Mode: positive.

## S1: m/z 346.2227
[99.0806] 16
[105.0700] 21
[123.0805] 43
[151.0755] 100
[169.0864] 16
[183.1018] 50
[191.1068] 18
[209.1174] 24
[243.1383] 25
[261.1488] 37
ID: Ion C17H32NO6+, likely [M+NH4]+ of C17H28O6; structure open. Elutes at 6.8 min.
Peak assignments: 261.1488 C16H21O3+ loss of CH11NO3; 243.1383 C16H19O2+ loss of CH13NO4; 183.1018 C10H15O3+ loss of C7H17NO3; 169.0864 C9H13O3+ loss of C8H19NO3; 151.0755 C9H11O2+ loss of C8H21NO4; 105.0700 C8H9+; 99.0806 C6H11O+

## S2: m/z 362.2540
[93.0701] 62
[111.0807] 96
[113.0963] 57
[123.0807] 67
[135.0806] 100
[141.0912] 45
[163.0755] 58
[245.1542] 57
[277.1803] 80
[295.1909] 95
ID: Ion C18H36NO6+, likely [M+NH4]+ of C18H32O6; structure open. Elutes at 6.7 min.
Peak assignments: 295.1909 C17H27O4+ loss of CH9NO2; 277.1803 C17H25O3+ loss of CH11NO3; 245.1542 C16H21O2+ loss of C2H15NO4; 163.0755 C10H11O2+ loss of C8H25NO4; 141.0912 C8H13O2+; 135.0806 C9H11O+; 113.0963 C7H13O+; 111.0807 C7H11O+; 93.0701 C7H9+

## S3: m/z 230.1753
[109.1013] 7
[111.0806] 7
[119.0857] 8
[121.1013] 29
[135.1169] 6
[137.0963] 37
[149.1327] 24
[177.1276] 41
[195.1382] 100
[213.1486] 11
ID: Ion C12H24NO3+, likely [M+NH4]+ of C12H20O3; structure open. Class: Lactones. Elutes at 6.7 min.
Peak assignments: 213.1486 C12H21O3+ loss of NH3; 195.1382 C12H19O2+ loss of H2O + NH3; 177.1276 C12H17O+ loss of 2 H2O + NH3; 149.1327 C11H17+ loss of CH7NO3; 135.1169 C10H15+ loss of C2H9NO3; 119.0857 C9H11+ loss of C3H13NO3; 111.0806 C7H11O+ loss of C5H13NO2; 109.1013 C8H13+ loss of C4H11NO3

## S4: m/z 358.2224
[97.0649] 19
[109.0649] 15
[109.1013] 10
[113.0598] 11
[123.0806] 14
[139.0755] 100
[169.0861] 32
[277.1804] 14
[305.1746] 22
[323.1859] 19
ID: Ion C18H32NO6+, likely [M+NH4]+ of C18H28O6; structure open. Elutes at 6.6 min.
Peak assignments: 323.1859 C18H27O5+ loss of H2O + NH3; 305.1746 C18H25O4+ loss of 2 H2O + NH3; 277.1804 C17H25O3+ loss of CH7NO3; 169.0861 C9H13O3+ loss of C9H19NO3; 139.0755 C8H11O2+; 113.0598 C6H9O2+; 109.1013 C8H13+; 109.0649 C7H9O+; 97.0649 C6H9O+

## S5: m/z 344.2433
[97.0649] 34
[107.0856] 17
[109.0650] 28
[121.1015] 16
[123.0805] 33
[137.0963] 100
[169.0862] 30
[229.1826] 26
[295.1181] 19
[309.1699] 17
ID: Ion formula C18H34NO5+; adduct and structure open. Elutes at 7.0 min.
Peak assignments: 229.1826 C16H23N+•; 169.0862 C9H13O3+ loss of C9H21NO2; 109.0650 C7H9O+; 107.0856 C8H11+; 97.0649 C6H9O+

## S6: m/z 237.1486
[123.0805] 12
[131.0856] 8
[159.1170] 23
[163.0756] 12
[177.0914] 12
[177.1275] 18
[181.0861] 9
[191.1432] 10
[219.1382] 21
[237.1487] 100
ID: Ion formula C14H21O3+; adduct and structure open. Elutes at 6.6 min.
Peak assignments: 237.1487 precursor; 219.1382 C14H19O2+ loss of H2O; 191.1432 C13H19O+ loss of CH2O2; 181.0861 C10H13O3+ loss of C4H8; 177.1275 C12H17O+ loss of C2H4O2; 177.0914 C11H13O2+ loss of C3H8O; 163.0756 C10H11O2+ loss of C4H10O; 159.1170 C12H15+ loss of C2H6O3; 131.0856 C10H11+ loss of C4H10O3

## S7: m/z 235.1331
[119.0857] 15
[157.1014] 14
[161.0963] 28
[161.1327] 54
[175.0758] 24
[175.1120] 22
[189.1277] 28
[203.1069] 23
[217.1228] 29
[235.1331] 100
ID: Ion formula C14H19O3+; adduct and structure open. Elutes at 6.8 min.
Peak assignments: 235.1331 precursor; 217.1228 C14H17O2+ loss of H2O; 203.1069 C13H15O2+ loss of CH4O; 189.1277 C13H17O+ loss of CH2O2; 175.1120 C12H15O+ loss of C2H4O2; 175.0758 C11H11O2+ loss of C3H8O; 161.1327 C12H17+ loss of C2H2O3; 161.0963 C11H13O+ loss of C3H6O2; 157.1014 C12H13+ loss of C2H6O3; 119.0857 C9H11+ loss of C5H8O3

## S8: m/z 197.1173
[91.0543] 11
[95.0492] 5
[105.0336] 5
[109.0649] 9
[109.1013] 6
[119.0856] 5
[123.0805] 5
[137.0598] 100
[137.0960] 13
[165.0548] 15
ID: Ion formula C11H17O3+; adduct and structure open. Elutes at 6.6 min.
Peak assignments: 137.0598 C8H9O2+ loss of C3H8O; 119.0856 C9H11+ loss of C2H6O3; 109.1013 C8H13+ loss of C3H4O3; 109.0649 C7H9O+ loss of C4H8O2; 105.0336 C7H5O+ loss of C4H12O2; 95.0492 C6H7O+ loss of C5H10O2; 91.0543 C7H7+ loss of C4H10O3

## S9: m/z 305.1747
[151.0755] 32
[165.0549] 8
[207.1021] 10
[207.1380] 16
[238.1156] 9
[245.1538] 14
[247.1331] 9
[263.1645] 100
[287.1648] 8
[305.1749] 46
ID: Ion formula C18H25O4+; adduct and structure open. Elutes at 6.6 min.
Peak assignments: 305.1749 precursor; 287.1648 C18H23O3+ loss of H2O; 263.1645 C16H23O3+ loss of C2H2O; 247.1331 C15H19O3+ loss of C3H6O; 245.1538 C16H21O2+ loss of C2H4O2; 207.1380 C13H19O2+ loss of C5H6O2; 207.1021 C12H15O3+ loss of C6H10O; 165.0549 C9H9O3+ loss of C9H16O; 151.0755 C9H11O2+ loss of C9H14O2

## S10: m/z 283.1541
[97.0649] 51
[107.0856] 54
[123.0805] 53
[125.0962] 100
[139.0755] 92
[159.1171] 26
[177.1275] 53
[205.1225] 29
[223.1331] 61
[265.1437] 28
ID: Ion formula C15H23O5+; adduct and structure open. Elutes at 6.6 min.
Peak assignments: 265.1437 C15H21O4+ loss of H2O; 223.1331 C13H19O3+ loss of C2H4O2; 205.1225 C13H17O2+ loss of C2H6O3; 177.1275 C12H17O+ loss of C3H6O4; 159.1171 C12H15+ loss of C3H8O5; 139.0755 C8H11O2+ loss of C7H12O3; 125.0962 C8H13O+ loss of C7H10O4; 107.0856 C8H11+ loss of C7H12O5; 97.0649 C6H9O+ loss of C9H14O4

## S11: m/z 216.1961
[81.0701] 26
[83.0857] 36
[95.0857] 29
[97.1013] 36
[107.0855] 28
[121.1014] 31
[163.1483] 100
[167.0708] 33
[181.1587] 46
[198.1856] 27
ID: Ion formula C12H26NO2+; adduct and structure open. Elutes at 6.6 min.
Peak assignments: 198.1856 C12H24NO+ loss of H2O; 181.1587 C12H21O+ loss of H2O + NH3; 163.1483 C12H19+ loss of 2 H2O + NH3; 107.0855 C8H11+ loss of C4H15NO2; 97.1013 C7H13+ loss of C5H13NO2; 95.0857 C7H11+ loss of C5H15NO2; 83.0857 C6H11+ loss of C6H15NO2; 81.0701 C6H9+ loss of C6H17NO2

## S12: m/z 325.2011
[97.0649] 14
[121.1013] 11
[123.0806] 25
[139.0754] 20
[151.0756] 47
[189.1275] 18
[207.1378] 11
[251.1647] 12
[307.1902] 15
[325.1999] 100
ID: Ion formula C18H29O5+; adduct and structure open. Elutes at 6.9 min.
Peak assignments: 325.1999 precursor; 307.1902 C18H27O4+ loss of H2O; 251.1647 C15H23O3+ loss of C3H6O2; 207.1378 C13H19O2+ loss of C5H10O3; 189.1275 C13H17O+ loss of C5H12O4; 151.0756 C9H11O2+ loss of C9H18O3; 139.0754 C8H11O2+ loss of C10H18O3; 97.0649 C6H9O+

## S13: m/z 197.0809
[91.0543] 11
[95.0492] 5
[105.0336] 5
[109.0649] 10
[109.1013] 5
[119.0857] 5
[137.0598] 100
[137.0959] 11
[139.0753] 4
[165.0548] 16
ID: Ion formula C10H13O4+; adduct and structure open. Elutes at 6.6 min.
Peak assignments: 165.0548 C9H9O3+ loss of CH4O; 139.0753 C8H11O2+ loss of C2H2O2; 137.0598 C8H9O2+ loss of C2H4O2; 119.0857 C9H11+ loss of CH2O4; 109.1013 C8H13+ loss of C2O4; 109.0649 C7H9O+ loss of C3H4O3; 105.0336 C7H5O+ loss of C3H8O3; 95.0492 C6H7O+ loss of C4H6O3; 91.0543 C7H7+ loss of C3H6O4

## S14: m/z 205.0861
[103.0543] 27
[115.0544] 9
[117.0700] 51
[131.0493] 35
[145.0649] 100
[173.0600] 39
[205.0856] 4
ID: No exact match. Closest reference: Sinapyl alcohol, COc1cc(C=CCO)cc(OC)c1O ([M+H-H2O]+ 193.0859), shifted by +12.0000 (+C). (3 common, 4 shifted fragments) That gives C12H13O3+. The link is tentative. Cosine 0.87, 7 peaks. Elutes at 6.9 min.
Peak assignments: 205.0856 precursor; 173.0600 C11H9O2+ loss of CH4O; 145.0649 C10H9O+ loss of C2H4O2; 131.0493 C9H7O+ loss of C3H6O2; 117.0700 C9H9+ loss of C3H4O3; 115.0544 C9H7+ loss of C3H6O3; 103.0543 C8H7+ loss of C4H6O3

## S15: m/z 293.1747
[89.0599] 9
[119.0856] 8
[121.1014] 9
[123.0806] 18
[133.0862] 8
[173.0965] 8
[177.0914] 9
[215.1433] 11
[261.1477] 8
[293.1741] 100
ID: Ion formula C17H25O4+; adduct and structure open. Elutes at 6.7 min.
Peak assignments: 293.1741 precursor; 215.1433 C15H19O+ loss of C2H6O3; 177.0914 C11H13O2+ loss of C6H12O2; 173.0965 C12H13O+ loss of C5H12O3; 119.0856 C9H11+ loss of C8H14O4

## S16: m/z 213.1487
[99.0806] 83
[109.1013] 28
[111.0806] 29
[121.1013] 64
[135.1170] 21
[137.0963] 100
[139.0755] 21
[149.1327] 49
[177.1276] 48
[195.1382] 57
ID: Ion C12H21O3+, likely [M+H]+ of C12H20O3; structure open. Elutes at 6.6 min.
Peak assignments: 195.1382 C12H19O2+ loss of H2O; 177.1276 C12H17O+ loss of 2 H2O; 149.1327 C11H17+ loss of CH2O2 + H2O; 139.0755 C8H11O2+ loss of C4H10O; 135.1170 C10H15+ loss of C2H6O3; 111.0806 C7H11O+ loss of C5H10O2; 109.1013 C8H13+ loss of C4H8O3; 99.0806 C6H11O+ loss of C6H10O2

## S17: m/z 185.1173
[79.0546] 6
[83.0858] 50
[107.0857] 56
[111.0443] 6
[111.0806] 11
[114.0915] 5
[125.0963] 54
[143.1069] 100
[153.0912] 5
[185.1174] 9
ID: Ion formula C10H17O3+; adduct and structure open. Elutes at 6.7 min.
Peak assignments: 185.1174 precursor; 153.0912 C9H13O2+ loss of CH4O; 143.1069 C8H15O2+ loss of C2H2O; 125.0963 C8H13O+ loss of C2H4O2; 111.0806 C7H11O+ loss of C3H6O2; 111.0443 C6H7O2+ loss of C4H10O; 107.0857 C8H11+ loss of C2H6O3; 83.0858 C6H11+ loss of C4H6O3; 79.0546 C6H7+ loss of C4H10O3

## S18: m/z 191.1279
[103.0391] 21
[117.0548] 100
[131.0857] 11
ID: Ion C9H19O4+, likely [M+H]+ of C9H18O4; structure open. Elutes at 6.9 min.
Peak assignments: 117.0548 C5H9O3+ loss of C4H10O; 103.0391 C4H7O3+ loss of C5H12O

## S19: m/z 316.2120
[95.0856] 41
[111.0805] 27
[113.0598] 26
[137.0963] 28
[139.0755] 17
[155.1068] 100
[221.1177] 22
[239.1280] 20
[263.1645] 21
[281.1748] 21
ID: Ion C16H30NO5+, likely [M+NH4]+ of C16H26O5; structure open. Elutes at 6.7 min.
Peak assignments: 281.1748 C16H25O4+ loss of H2O + NH3; 263.1645 C16H23O3+ loss of 2 H2O + NH3; 239.1280 C13H19O4+ loss of C3H11NO; 221.1177 C13H17O3+ loss of C3H13NO2; 155.1068 C9H15O2+ loss of C7H15NO3; 139.0755 C8H11O2+ loss of C8H19NO3; 113.0598 C6H9O2+; 111.0805 C7H11O+; 95.0856 C7H11+

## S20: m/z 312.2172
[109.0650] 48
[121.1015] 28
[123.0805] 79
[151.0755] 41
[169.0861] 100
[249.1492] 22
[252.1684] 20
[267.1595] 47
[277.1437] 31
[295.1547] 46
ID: Ion formula C17H30NO4+; adduct and structure open. Elutes at 6.9 min.
Peak assignments: 267.1595 C15H23O4+ loss of C2H7N; 249.1492 C15H21O3+ loss of C2H9NO; 169.0861 C9H13O3+ loss of C8H17NO; 151.0755 C9H11O2+ loss of C8H19NO2; 109.0650 C7H9O+

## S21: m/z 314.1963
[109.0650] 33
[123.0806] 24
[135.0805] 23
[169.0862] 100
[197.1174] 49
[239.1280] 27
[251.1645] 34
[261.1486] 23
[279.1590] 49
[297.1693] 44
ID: Ion C16H28NO5+, likely [M+NH4]+ of C16H24O5; structure open. Elutes at 6.8 min.
Peak assignments: 297.1693 C16H25O5+ loss of NH3; 279.1590 C16H23O4+ loss of H2O + NH3; 261.1486 C16H21O3+ loss of 2 H2O + NH3; 251.1645 C15H23O3+ loss of CH5NO2; 239.1280 C13H19O4+ loss of C3H9NO; 197.1174 C11H17O3+ loss of C5H11NO2; 169.0862 C9H13O3+ loss of C7H15NO2; 135.0805 C9H11O+ loss of C7H17NO4; 109.0650 C7H9O+

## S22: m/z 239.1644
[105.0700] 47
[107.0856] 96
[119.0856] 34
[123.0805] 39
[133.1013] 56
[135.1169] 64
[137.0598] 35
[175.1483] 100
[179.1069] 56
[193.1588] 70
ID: Ion formula C14H23O3+; adduct and structure open. Elutes at 6.8 min.
Peak assignments: 193.1588 C13H21O+ loss of CH2O2; 179.1069 C11H15O2+ loss of C3H8O; 175.1483 C13H19+ loss of CH2O2 + H2O; 137.0598 C8H9O2+ loss of C6H14O; 135.1169 C10H15+ loss of C4H8O3; 119.0856 C9H11+ loss of C5H12O3; 107.0856 C8H11+ loss of C6H12O3; 105.0700 C8H9+ loss of C6H14O3

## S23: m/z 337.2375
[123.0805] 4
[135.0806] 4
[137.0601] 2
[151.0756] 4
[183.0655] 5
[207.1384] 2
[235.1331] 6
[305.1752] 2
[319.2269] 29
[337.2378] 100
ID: Ion formula C20H33O4+; adduct and structure open. Elutes at 6.9 min.
Peak assignments: 337.2378 precursor; 319.2269 C20H31O3+ loss of H2O; 235.1331 C14H19O3+ loss of C6H14O; 207.1384 C13H19O2+ loss of C7H14O2; 183.0655 C9H11O4+ loss of C11H22; 151.0756 C9H11O2+ loss of C11H22O2; 137.0601 C8H9O2+; 135.0806 C9H11O+

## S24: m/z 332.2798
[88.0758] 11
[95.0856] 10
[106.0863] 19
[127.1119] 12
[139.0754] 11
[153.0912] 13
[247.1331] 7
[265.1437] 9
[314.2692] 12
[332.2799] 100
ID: Best ion formula, uncertain: C18H38NO4+. Elutes at 6.8 min.
Peak assignments: 332.2799 precursor; 314.2692 C18H36NO3+ loss of H2O; 153.0912 C9H13O2+ loss of C9H25NO2; 139.0754 C8H11O2+ loss of C10H27NO2; 127.1119 C8H15O+; 106.0863 C4H12NO2+; 95.0856 C7H11+; 88.0758 C4H10NO+

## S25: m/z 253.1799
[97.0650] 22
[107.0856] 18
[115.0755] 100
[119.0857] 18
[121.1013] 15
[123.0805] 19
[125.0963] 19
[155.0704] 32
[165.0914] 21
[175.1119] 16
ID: Ion formula C15H25O3+; adduct and structure open. Elutes at 6.8 min.
Peak assignments: 175.1119 C12H15O+ loss of C3H10O2; 165.0914 C10H13O2+ loss of C5H12O; 155.0704 C8H11O3+ loss of C7H14; 125.0963 C8H13O+ loss of C7H12O2; 119.0857 C9H11+ loss of C6H14O3; 115.0755 C6H11O2+ loss of C9H14O; 107.0856 C8H11+ loss of C7H14O3; 97.0650 C6H9O+ loss of C9H16O2

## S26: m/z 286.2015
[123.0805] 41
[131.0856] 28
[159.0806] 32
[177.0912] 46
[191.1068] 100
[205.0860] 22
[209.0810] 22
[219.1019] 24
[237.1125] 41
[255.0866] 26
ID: Ion C15H28NO4+, likely [M+NH4]+ of C15H24O4; structure open. Elutes at 7.0 min.
Peak assignments: 191.1068 C12H15O2+ loss of C3H13NO2; 131.0856 C10H11+ loss of C5H17NO4

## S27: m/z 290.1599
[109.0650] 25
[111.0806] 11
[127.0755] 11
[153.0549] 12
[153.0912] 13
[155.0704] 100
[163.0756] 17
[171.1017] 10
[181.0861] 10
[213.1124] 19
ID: Ion C13H24NO6+, likely [M+NH4]+ of C13H20O6; structure open. Elutes at 7.0 min.
Peak assignments: 213.1124 C11H17O4+ loss of C2H7NO2; 181.0861 C10H13O3+ loss of C3H11NO3; 171.1017 C9H15O3+ loss of C4H9NO3; 163.0756 C10H11O2+ loss of C3H13NO4; 155.0704 C8H11O3+ loss of C5H13NO3; 153.0912 C9H13O2+ loss of C4H11NO4; 153.0549 C8H9O3+ loss of C5H15NO3; 127.0755 C7H11O2+ loss of C6H13NO4; 111.0806 C7H11O+ loss of C6H13NO5; 109.0650 C7H9O+ loss of C6H15NO5

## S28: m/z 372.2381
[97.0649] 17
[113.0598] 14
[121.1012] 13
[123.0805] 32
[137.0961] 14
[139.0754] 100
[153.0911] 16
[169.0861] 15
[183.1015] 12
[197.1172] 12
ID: Ion C19H34NO6+, likely [M+NH4]+ of C19H30O6; structure open. Elutes at 6.6 min.
Peak assignments: 197.1172 C11H17O3+ loss of C8H17NO3; 183.1015 C10H15O3+ loss of C9H19NO3; 169.0861 C9H13O3+; 153.0911 C9H13O2+; 139.0754 C8H11O2+; 113.0598 C6H9O2+; 97.0649 C6H9O+

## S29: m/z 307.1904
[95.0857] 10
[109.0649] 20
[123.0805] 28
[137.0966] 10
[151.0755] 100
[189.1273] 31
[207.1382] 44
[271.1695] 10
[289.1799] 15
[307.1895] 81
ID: Ion formula C18H27O4+; adduct and structure open. Elutes at 7.0 min.
Peak assignments: 307.1895 precursor; 289.1799 C18H25O3+ loss of H2O; 271.1695 C18H23O2+ loss of 2 H2O; 207.1382 C13H19O2+ loss of C5H8O2; 189.1273 C13H17O+ loss of C5H10O3; 151.0755 C9H11O2+ loss of C9H16O2; 109.0649 C7H9O+ loss of C11H18O3; 95.0857 C7H11+

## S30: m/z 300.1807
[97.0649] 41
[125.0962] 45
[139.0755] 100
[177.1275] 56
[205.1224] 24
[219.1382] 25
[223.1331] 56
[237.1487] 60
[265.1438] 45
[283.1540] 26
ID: Ion C15H26NO5+, likely [M+NH4]+ of C15H22O5; structure open. Elutes at 6.6 min.
Peak assignments: 283.1540 C15H23O5+ loss of NH3; 265.1438 C15H21O4+ loss of H2O + NH3; 237.1487 C14H21O3+ loss of CH5NO2; 223.1331 C13H19O3+ loss of C2H7NO2; 219.1382 C14H19O2+ loss of CH7NO3; 205.1224 C13H17O2+ loss of C2H9NO3; 177.1275 C12H17O+ loss of C3H9NO4; 139.0755 C8H11O2+ loss of C7H15NO3; 125.0962 C8H13O+ loss of C7H13NO4; 97.0649 C6H9O+

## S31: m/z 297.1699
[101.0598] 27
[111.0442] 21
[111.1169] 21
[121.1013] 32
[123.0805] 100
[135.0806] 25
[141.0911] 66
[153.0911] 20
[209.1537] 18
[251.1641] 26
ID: Ion formula C16H25O5+; adduct and structure open. Elutes at 6.8 min.
Peak assignments: 251.1641 C15H23O3+ loss of CH2O2; 209.1537 C13H21O2+ loss of C3H4O3; 153.0911 C9H13O2+ loss of C7H12O3; 141.0911 C8H13O2+ loss of C8H12O3; 135.0806 C9H11O+ loss of C7H14O4; 111.1169 C8H15+ loss of C8H10O5; 111.0442 C6H7O2+ loss of C10H18O3; 101.0598 C5H9O2+ loss of C11H16O3

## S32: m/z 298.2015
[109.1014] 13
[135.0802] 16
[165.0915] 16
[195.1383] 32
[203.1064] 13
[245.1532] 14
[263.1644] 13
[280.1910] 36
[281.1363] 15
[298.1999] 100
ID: Ion formula C16H28NO4+; adduct and structure open. Elutes at 6.7 min.
Peak assignments: 298.1999 precursor; 280.1910 C16H26NO3+ loss of H2O; 263.1644 C16H23O3+ loss of H2O + NH3; 245.1532 C16H21O2+ loss of 2 H2O + NH3; 203.1064 C13H15O2+ loss of C3H13NO2; 195.1383 C12H19O2+ loss of C4H9NO2; 165.0915 C10H13O2+ loss of C6H15NO2; 135.0802 C9H11O+ loss of C7H17NO3; 109.1014 C8H13+ loss of C8H15NO4

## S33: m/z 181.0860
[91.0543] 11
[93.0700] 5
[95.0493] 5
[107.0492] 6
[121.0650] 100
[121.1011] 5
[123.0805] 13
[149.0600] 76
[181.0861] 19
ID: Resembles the [M+H]+ spectrum of 2,6-Dimethoxy-4-methylphenol (COc1cc(C)cc(OC)c1O, m/z 169.0859); the precursor differs by +C. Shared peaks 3, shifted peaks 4. Ion C10H13O3+, neutral C10H12O3. Treat the relationship as a lead only. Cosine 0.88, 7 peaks. Elutes at 7.0 min.
Peak assignments: 181.0861 precursor; 149.0600 C9H9O2+ loss of CH4O; 121.0650 C8H9O+ loss of C2H4O2; 107.0492 C7H7O+ loss of C3H6O2; 95.0493 C6H7O+ loss of C4H6O2; 93.0700 C7H9+ loss of C3H4O3; 91.0543 C7H7+ loss of C3H6O3

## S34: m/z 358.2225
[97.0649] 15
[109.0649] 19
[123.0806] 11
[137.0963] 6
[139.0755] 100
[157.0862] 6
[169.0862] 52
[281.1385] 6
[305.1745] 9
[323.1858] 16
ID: Ion C18H32NO6+, likely [M+NH4]+ of C18H28O6; structure open. Elutes at 7.1 min.
Peak assignments: 323.1858 C18H27O5+ loss of H2O + NH3; 305.1745 C18H25O4+ loss of 2 H2O + NH3; 281.1385 C15H21O5+ loss of C3H11NO; 169.0862 C9H13O3+ loss of C9H19NO3; 157.0862 C8H13O3+; 139.0755 C8H11O2+; 109.0649 C7H9O+; 97.0649 C6H9O+

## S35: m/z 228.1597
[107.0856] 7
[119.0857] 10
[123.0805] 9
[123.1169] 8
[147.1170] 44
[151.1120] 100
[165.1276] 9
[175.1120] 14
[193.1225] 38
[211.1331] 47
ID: Ion formula C12H22NO3+; adduct and structure open. Elutes at 7.0 min.
Peak assignments: 211.1331 C12H19O3+ loss of NH3; 193.1225 C12H17O2+ loss of H2O + NH3; 175.1120 C12H15O+ loss of 2 H2O + NH3; 165.1276 C11H17O+ loss of CH5NO2; 151.1120 C10H15O+ loss of C2H7NO2; 147.1170 C11H15+ loss of CH7NO3; 123.1169 C9H15+ loss of C3H7NO3; 119.0857 C9H11+ loss of C3H11NO3; 107.0856 C8H11+ loss of C4H11NO3

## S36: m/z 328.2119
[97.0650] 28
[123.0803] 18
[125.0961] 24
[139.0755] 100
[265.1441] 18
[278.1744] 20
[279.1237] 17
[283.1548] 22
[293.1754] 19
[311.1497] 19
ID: Ion formula C17H30NO5+; adduct and structure open. Elutes at 6.7 min.
Peak assignments: 293.1754 C17H25O4+ loss of H2O + NH3; 283.1548 C15H23O5+ loss of C2H7N; 278.1744 C16H24NO3+ loss of CH6O2; 265.1441 C15H21O4+ loss of C2H9NO; 139.0755 C8H11O2+ loss of C9H19NO3; 125.0961 C8H13O+; 97.0650 C6H9O+

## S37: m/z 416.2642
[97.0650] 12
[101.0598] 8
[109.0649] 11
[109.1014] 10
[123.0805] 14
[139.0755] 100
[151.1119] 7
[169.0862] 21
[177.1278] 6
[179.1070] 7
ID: Ion C21H38NO7+, likely [M+NH4]+ of C21H34O7; structure open. Elutes at 7.0 min.
Peak assignments: 179.1070 C11H15O2+; 177.1278 C12H17O+; 169.0862 C9H13O3+; 151.1119 C10H15O+; 139.0755 C8H11O2+; 109.1014 C8H13+; 109.0649 C7H9O+; 101.0598 C5H9O2+; 97.0650 C6H9O+

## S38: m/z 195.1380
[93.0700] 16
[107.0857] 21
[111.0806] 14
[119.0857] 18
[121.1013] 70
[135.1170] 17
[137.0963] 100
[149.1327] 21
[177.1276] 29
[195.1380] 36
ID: Ion formula C12H19O2+; adduct and structure open. May be an in-source fragment of S32. Elutes at 6.6 min.
Peak assignments: 195.1380 precursor; 177.1276 C12H17O+ loss of H2O; 149.1327 C11H17+ loss of CH2O2; 135.1170 C10H15+ loss of C2H4O2; 119.0857 C9H11+ loss of C3H8O2; 111.0806 C7H11O+ loss of C5H8O; 107.0857 C8H11+ loss of C4H8O2; 93.0700 C7H9+ loss of C5H10O2

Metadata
Species: Pseudo-nitzschia cuspidata
MS platform: Q Exactive
Treatment: jasmonic acid
Method: Q Exactive
Title: 220420 PcuspJA EnvMetabOrbi
MassIVE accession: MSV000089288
